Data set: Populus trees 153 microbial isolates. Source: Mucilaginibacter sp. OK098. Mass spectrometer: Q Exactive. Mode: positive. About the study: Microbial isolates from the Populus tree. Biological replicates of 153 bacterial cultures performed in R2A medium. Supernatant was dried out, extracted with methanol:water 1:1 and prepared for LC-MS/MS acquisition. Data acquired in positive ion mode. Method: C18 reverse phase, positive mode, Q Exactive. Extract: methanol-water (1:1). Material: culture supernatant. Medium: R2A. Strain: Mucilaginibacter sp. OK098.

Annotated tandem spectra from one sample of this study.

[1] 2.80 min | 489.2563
116.0708 29 C5H10NO2+
120.0809 16 C8H10N+
129.1024 16 C6H13N2O+
132.1021 23 C6H14NO2+
136.0759 12 C8H10NO+
148.0606 14 C5H10NO4+
201.1237 29 C9H17N2O3+
217.1340 12 C13H17N2O+
227.0665 27 C9H11N2O5+
227.1142 21 C9H15N4O3+
229.1183 13 C10H17N2O4+
229.1549 24 C11H21N2O3+
231.1134 9 C13H15N2O2+
233.1286 15 C13H17N2O2+
245.0772 25 C9H13N2O6+
245.1136 15 C10H17N2O5+
245.1291 12 C14H17N2O2+
245.1865 9 C12H25N2O3+
253.0974 10 C15H13N2O2+
261.1235 16 C14H17N2O3+
294.1455 43 C14H20N3O4+
312.1559 100 C14H22N3O5+
313.1591 9
330.1673 24
340.1506 33 C15H22N3O6+
342.1665 9 C15H24N3O6+
358.1608 13 C15H24N3O7+
427.1992 9
Assignment: C21H37N4O9+; most likely C21H36N4O9 as [M+H]+. No structure assigned.

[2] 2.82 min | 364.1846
110.0715 1 C5H8N3+
114.0915 23 C6H12NO+
120.0809 8 C8H10N+
129.1023 1
130.0864 8 C6H12NO2+
140.0683 1
152.0320 1
152.0570 2
154.0840 17 C6H13NNaO2+
162.0915 4 C10H12NO+
190.0864 1
205.0951 4 C9H14N2NaO2+
215.1548 3 C14H19N2+
223.1080 5 C11H15N2O3+
233.0900 16 C10H14N2NaO3+
236.0921 5 C12H14NO4+
243.1494 3 C15H19N2O+
247.1067 1
251.1006 30 C10H16N2NaO4+
252.1040 2
261.1600 13 C15H21N2O2+
265.1175 6 C13H17N2O4+ (loss of C3H10NNaO)
301.0861 5
319.0971 2
319.1653 1
347.1185 1
347.1606 3
364.1848 100 C16H27N3NaO5+ (precursor)
Assignment: C16H27N3NaO5+; most likely C16H27N3O5 as [M+Na]+. No structure assigned.

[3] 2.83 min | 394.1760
120.0809 9 C8H10N+
136.0759 41 C8H10NO+
144.0811 4
156.0811 4 C11H10N+
158.0967 100 C11H12N+
159.0921 3
159.1001 6
168.0810 9 C12H10N+
170.0603 5 C11H8NO+
170.0966 11 C12H12N+
182.0814 8 C9H12NO3+
184.0760 11 C12H10NO+
185.1076 20 C12H13N2+
187.1232 5 C12H15N2+
196.0759 8 C13H10NO+
219.1496 8 C13H19N2O+
231.1706 4
235.1445 62 C13H19N2O2+
236.1483 5
237.0871 5 C11H13N2O4+
263.1394 9 C14H19N2O3+
297.1212 5
313.1038 30
331.1147 9
343.0777 2
351.1345 4 C20H19N2O4+ (loss of C2H5N)
377.1500 11 C22H21N2O4+ (loss of NH3)
394.1752 9 C22H24N3O4+ (precursor)
Assignment: C22H24N3O4+; most likely C22H23N3O4 as [M+H]+. No structure assigned.
Candidates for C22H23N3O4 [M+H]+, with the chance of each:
  CC1NC(C(=O)NC(Cc2ccc(O)cc2)C(=O)O)Cc2c1[nH]c1ccccc21 (in silico): 0.10
  something else: 0.90

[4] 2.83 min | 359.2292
132.1021 15 C6H14NO2+
155.1181 3
183.1131 7 C9H15N2O2+
184.0970 2
200.0920 4
201.1236 100 C9H17N2O3+
217.1339 4 C13H17N2O+
229.1187 14 C10H17N2O4+
Assignment: Composition C16H31N4O5+; not identified further.

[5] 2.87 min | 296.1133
104.0530 4
111.0443 4 C6H7O2+
132.0809 5 C9H10N+
150.0551 8 C8H8NO2+
154.0500 13 C7H8NO3+
154.0840 6
164.0344 19 C8H6NO3+
165.0185 4 C8H5O4+
166.0501 6 C8H8NO3+
182.0450 100 C8H8NO4+
182.0790 40
183.0826 5
190.1228 16 C12H16NO+
192.0656 14 C10H10NO3+
206.1179 14 C12H16NO2+ (loss of C2H2O4)
208.0969 7 C11H14NO3+ (loss of C3H4O3)
210.0399 5 C9H8NO5+ (loss of C5H10O)
212.0193 5 C8H6NO6+ (loss of C6H12)
222.0401 4 C10H8NO5+ (loss of C4H10O)
232.0972 11 C13H14NO3+ (loss of CH2O2 + H2O)
234.1128 24 C13H16NO3+ (loss of CH2O3)
250.1077 34 C13H16NO4+ (loss of CH2O2)
252.1235 5 C13H18NO4+ (loss of CO2)
254.1030 11 C12H16NO5+ (loss of C2H2O)
260.0921 14 C14H14NO4+ (loss of 2 H2O)
278.1027 87 C14H16NO5+ (loss of H2O)
279.1077 5
296.1132 32 C14H18NO6+ (precursor)
Assignment: Composition C14H18NO6+; not identified further. Likely class: Carboxylic acids and derivatives.

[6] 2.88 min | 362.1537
104.0530 2
114.0914 3
150.0587 5 C5H12NO2S+
157.0611 4 C6H9N2O3+
158.0967 100 C11H12N+
159.0589 7 C6H11N2OS+
159.0920 3
159.1000 5
168.0810 5
170.0603 4
170.0966 3
175.0869 19 C10H11N2O+
184.0760 11
185.1076 19 C12H13N2+
187.0539 4
187.1232 2
196.0759 22
201.1236 4 C9H17N2O3+
202.1272 5
205.0645 4
213.1026 3
221.0924 41 C11H13N2O3+
222.0959 3
263.1395 4
318.0954 7
319.1128 3
345.1273 8 C18H21N2O3S+ (loss of NH3)
362.1512 3 C18H24N3O3S+ (precursor)
Assignment: C18H24N3O3S+; most likely C18H23N3O3S as [M+H]+. No structure assigned. Likely class: Carboxylic acids and derivatives.
Candidates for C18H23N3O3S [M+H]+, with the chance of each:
  CSCCC(NC(=O)C1Cc2c([nH]c3ccccc23)C(C)N1)C(=O)O (in silico): 0.18
  something else: 0.82

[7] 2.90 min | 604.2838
129.1023 5 C6H13N2O+
130.0501 5 C5H8NO3+
132.1021 7 C6H14NO2+
155.1182 5 C8H15N2O+
183.1131 18 C9H15N2O2+
199.0715 27 C8H11N2O4+
201.1236 100 C9H17N2O3+
202.1273 5
217.0823 27 C8H13N2O5+
228.0505 5 C9H10NO6+
229.1187 63 C10H17N2O4+
245.0773 35 C9H13N2O6+
245.1864 5 C12H25N2O3+
285.1450 8 C13H21N2O5+
294.1449 5 C14H20N3O4+
312.1557 6 C14H22N3O5+
313.1399 31 C14H21N2O6+
340.1505 6 C15H22N3O6+
342.0942 5 C13H16N3O8+
358.1606 6 C15H24N3O7+
360.1046 14 C13H18N3O9+
360.2134 9 C16H30N3O6+
409.1720 7
427.1830 23
445.1935 42 C18H29N4O9+
446.1966 4
455.1780 7 C19H27N4O9+
473.1885 18 C19H29N4O10+
Assignment: C25H42N5O12+; most likely C25H41N5O12 as [M+H]+. No structure assigned. Likely class: Polypeptides.

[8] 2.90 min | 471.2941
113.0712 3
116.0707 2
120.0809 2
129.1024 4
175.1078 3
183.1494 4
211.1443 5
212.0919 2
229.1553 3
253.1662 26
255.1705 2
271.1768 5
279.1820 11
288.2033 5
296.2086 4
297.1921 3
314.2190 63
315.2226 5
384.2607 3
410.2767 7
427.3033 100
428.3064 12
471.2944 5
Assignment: Not annotated.

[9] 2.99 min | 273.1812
114.0915 100 C6H12NO+
115.0947 3
128.1071 3
132.1020 62 C6H14NO2+
142.0864 32 C7H12NO2+
Assignment: C13H25N2O4+; most likely C13H24N2O4 as [M+H]+. No structure assigned. Likely class: Carboxylic acids and derivatives.

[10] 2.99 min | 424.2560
110.0714 30 C5H8N3+
120.0808 7 C8H10N+
128.1071 10 C7H14NO+
138.0664 3
155.1179 4
156.0770 5 C6H10N3O2+
166.0614 10 C7H8N3O2+
202.1340 4 C12H16N3+
213.1237 8 C10H17N2O3+
219.1607 49 C12H19N4+
223.1555 5 C11H19N4O+
231.1607 9 C13H19N4+
234.1240 17 C12H16N3O2+
247.1556 100 C13H19N4O+
248.1593 7
249.1712 7 C13H21N4O+
251.1505 15 C12H19N4O2+
265.1661 11 C13H21N4O2+
269.1611 54 C12H21N4O3+
270.1648 4
275.1505 56 C14H19N4O2+
276.1545 4
293.1611 27 C14H21N4O3+
311.1717 4
347.2078 4 C18H27N4O3+ (loss of C2H7NO2)
406.2453 22 C20H32N5O4+ (loss of H2O)
407.2476 4
424.2568 4 C20H34N5O5+ (precursor)
Assignment: C20H34N5O5+; most likely C20H33N5O5 as [M+H]+. No structure assigned. Likely class: Polypeptides.

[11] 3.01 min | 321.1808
120.0809 3
128.0708 2
128.1071 100 C7H14NO+
129.1105 3
162.0915 4
166.0865 4 C9H12NO2+
207.0517 2
208.0971 16 C11H14NO3+
231.1243 14
275.1142 3
275.1755 3
277.1299 9
321.1815 5 C17H25N2O4+ (precursor)
Assignment: C17H25N2O4+; most likely C17H24N2O4 as [M+H]+. No structure assigned. Likely class: Carboxylic acids and derivatives.

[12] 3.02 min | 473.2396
130.0500 4
130.0652 6 C9H8N+
141.1023 10 C7H13N2O+
148.0605 21 C5H10NO4+
156.0810 11 C11H10N+
158.0966 100 C11H12N+
159.0919 4
159.0999 6
168.0809 5 C12H10N+
170.0602 5 C11H8NO+
184.0760 5 C12H10NO+
185.1075 61 C12H13N2+
186.1110 5
196.0758 29 C13H10NO+
213.1025 10 C13H13N2O+
253.1185 17 C12H17N2O4+
261.1448 12 C11H21N2O5+
271.1291 18 C12H19N2O5+
281.1135 4 C13H17N2O5+
281.1650 6 C18H21N2O+
283.1445 3
298.1917 67 C18H24N3O+
299.1240 16 C13H19N2O6+
299.1951 8
309.1600 7 C19H21N2O2+
326.1867 18 C19H24N3O2+
456.2133 3
473.2449 6 C24H33N4O6+ (precursor)
Assignment: C24H33N4O6+; most likely C24H32N4O6 as [M+H]+. No structure assigned.

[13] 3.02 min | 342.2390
132.1020 3
169.1337 3
182.0450 14 C8H8NO4+
183.1494 31 C10H19N2O+
184.0969 2
197.1286 2
211.1443 16 C11H19N2O2+
212.0918 4
229.1550 100 C11H21N2O3+
230.1586 7
234.1131 3
245.1863 4
278.1028 6
296.1132 13
297.1165 2
302.1000 2
342.2394 9 C17H32N3O4+ (precursor)
Assignment: diprotin A, CCC(C)C(N)C(=O)N1CCCC1C(=O)NC(C(=O)O)C(C)CC or a close isomer (C17H31N3O4, [M+H]+).
Candidates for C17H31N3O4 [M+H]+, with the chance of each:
  diprotin A, CCC(C)C(N)C(=O)N1CCCC1C(=O)NC(C(=O)O)C(C)CC: 0.39
  Ile-Pro-Leu, CCC(C)C(N)C(=O)N1CCCC1C(=O)NC(CC(C)C)C(=O)O: 0.06
  Leu-Pro-Ile, CCC(C)C(NC(=O)C1CCCN1C(=O)C(N)CC(C)C)C(=O)O: 0.05
  something else: 0.50

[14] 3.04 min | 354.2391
167.1545 100 C10H19N2+
168.1578 5
195.1494 60 C11H19N2O+
196.1530 4
201.1236 10 C9H17N2O3+
210.0763 4
223.1444 77 C12H19N2O2+
224.1479 6
229.1550 2
257.1862 35 C13H25N2O3+ (loss of C5H7NO)
258.1901 3
354.2391 20 C18H32N3O4+ (precursor)
Assignment: C18H32N3O4+; most likely C18H31N3O4 as [M+H]+. No structure assigned. Likely class: Carboxylic acids and derivatives.

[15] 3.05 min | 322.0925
107.0492 78 C7H7O+
113.0234 20 C5H5O3+
119.0493 20 C8H7O+
123.0441 34 C7H7O2+
135.0679 19 C8H9NO+•
136.0758 42 C8H10NO+
142.0500 5 C6H8NO3+
147.0442 28 C9H7O2+
154.0500 6 C7H8NO3+
158.0450 6 C6H8NO4+
165.0548 98 C9H9O3+
170.0449 27 C7H8NO4+
182.0814 29 C9H12NO3+
186.0915 18 C12H12NO+
198.0398 12 C8H8NO5+
202.0865 10 C12H12NO2+
212.0708 19 C13H10NO2+
214.0864 62 C13H12NO2+
215.0900 6
216.0505 14 C8H10NO6+
230.0814 100 C13H12NO3+ (loss of C2H4O4)
231.0848 8
232.0971 7 C13H14NO3+ (loss of C2H2O4)
248.0920 38 C13H14NO4+ (loss of C2H2O3)
258.0764 50 C14H12NO4+ (loss of CH2O2 + H2O)
276.0869 85 C14H14NO5+ (loss of CH2O2)
277.0905 8
322.0924 10 C15H16NO7+ (precursor)
Assignment: Composition C15H16NO7+; not identified further. Likely class: Carboxylic acids and derivatives.

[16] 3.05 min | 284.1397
115.0867 2 C5H11N2O+
130.0652 100 C9H8N+ indolylmethyl (quinolinium)
131.0686 6
132.0808 9 C9H10N+
153.0660 3 C7H9N2O2+
170.0602 13 C11H8NO+
284.1396 28 C16H18N3O2+ (precursor)
Assignment: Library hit: cyclo(L-Trp-L-Pro); C16H17N3O2; [M+H]+; O=C1NC(Cc2c[nH]c3ccccc23)C(=O)N2CCCC12. Compound class: Organic acids and derivatives > Carboxylic acids and derivatives.

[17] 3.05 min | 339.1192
107.0493 23 C7H7O+
113.0233 4 C5H5O3+
116.0707 3
119.0494 3
123.0442 7 C7H7O2+
135.0682 3
136.0759 9 C8H10NO+
147.0442 7 C9H7O2+
165.0549 46 C9H9O3+
169.1703 2
170.0450 7 C7H8NO4+
182.0813 14 C9H12NO3+
186.0916 4
197.1651 3
198.0397 4 C8H8NO5+
202.0863 4
212.0708 3
214.0864 22 C13H12NO2+
216.0506 10 C8H10NO6+
230.0815 28 C13H12NO3+
232.0972 3
248.0922 16 C13H14NO4+ (loss of C2H5NO3)
258.0764 39 C14H12NO4+ (loss of CH7NO3)
276.0870 100 C14H14NO5+ (loss of CH5NO2)
277.0902 7
278.1033 3
322.0926 68 C15H16NO7+ (loss of NH3)
323.0957 5
Assignment: Composition C15H19N2O7+; not identified further. Likely class: Carboxylic acids and derivatives.

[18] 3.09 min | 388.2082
114.0916 3
120.0810 3
130.0500 6 C5H8NO3+
132.1021 8 C6H14NO2+
141.1024 4
142.0865 7 C7H12NO2+
155.1181 3
157.0611 4 C6H9N2O3+
183.1132 8 C9H15N2O2+
184.0968 2
185.1287 13 C9H17N2O2+
199.1079 7 C9H15N2O3+
199.1443 2
201.1235 2
211.1080 4
213.1235 4
227.1030 2
229.1187 100 C10H17N2O4+
230.1224 7
231.1705 4
243.1343 21 C11H19N2O4+
247.1288 2
257.1133 6 C11H17N2O5+
Assignment: C17H30N3O7+; most likely C17H29N3O7 as [M+H]+. No structure assigned.

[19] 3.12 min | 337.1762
132.1020 45 C6H14NO2+
136.0758 62 C8H10NO+
137.0791 3
178.0864 100 C10H12NO2+
179.0897 6
206.0814 8 C11H12NO3+
297.0187 3
Assignment: C17H25N2O5+; most likely C17H24N2O5 as [M+H]+. No structure assigned. Likely class: Carboxylic acids and derivatives.

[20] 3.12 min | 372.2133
112.1122 7 C7H14N+
120.0810 4 C8H10N+
132.1020 9 C6H14NO2+
136.0758 2
143.1181 5 C7H15N2O+
156.1022 27 C8H14NO2+
169.1337 25 C9H17N2O+
178.1339 3
184.0973 3
185.1287 23 C9H17N2O2+
189.1237 9 C8H17N2O3+
195.1131 3
197.1285 16 C10H17N2O2+
213.1236 100 C10H17N2O3+
214.1270 8
215.1393 44 C10H19N2O3+
216.1428 3
223.1078 3
227.1391 3
229.1550 2
241.1185 41 C11H17N2O4+
242.1221 3
259.1079 3
259.1292 14 C11H19N2O5+
274.1079 4
298.1291 4
326.2078 41 C16H28N3O4+ (loss of CH2O2)
327.2120 3
Assignment: C17H30N3O6+; most likely C17H29N3O6 as [M+H]+. No structure assigned. Likely class: Carboxylic acids and derivatives.
